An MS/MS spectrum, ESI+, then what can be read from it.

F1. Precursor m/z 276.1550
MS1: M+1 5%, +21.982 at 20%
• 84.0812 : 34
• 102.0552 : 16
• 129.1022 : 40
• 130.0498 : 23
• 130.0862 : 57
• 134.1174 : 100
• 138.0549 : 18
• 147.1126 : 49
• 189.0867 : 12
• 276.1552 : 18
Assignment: Ion C11H22N3O5+, likely [M+H]+ of C11H21N3O5; structure open. Estimated probability 0.97. Retention 1.7 min. Energy setting: 30.
Candidates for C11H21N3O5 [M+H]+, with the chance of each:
- gamma-Glutamyllysine, NCCCCC(NC(=O)CCC(N)C(=O)O)C(=O)O 0.18
- CC(=O)NC(CO)C(=O)NC(CCCCN)C(=O)O (in silico) 0.05
- H-Glu-Lys-OH, NCCCCC(NC(=O)C(N)CCC(=O)O)C(=O)O 0.05
- lysylglutamic acid, NCCCCC(N)C(=O)NC(CCC(=O)O)C(=O)O 0.04
- other 0.68

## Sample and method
Species: Mus musculus
Instrument: Thermo Q Exactive Orbitrap
Material: kidney
Strain: C57BL/6
Time: day 21 after surgery
Method: positive mode
Treatment: unilateral ischemia-reperfusion (UIR)
Sample: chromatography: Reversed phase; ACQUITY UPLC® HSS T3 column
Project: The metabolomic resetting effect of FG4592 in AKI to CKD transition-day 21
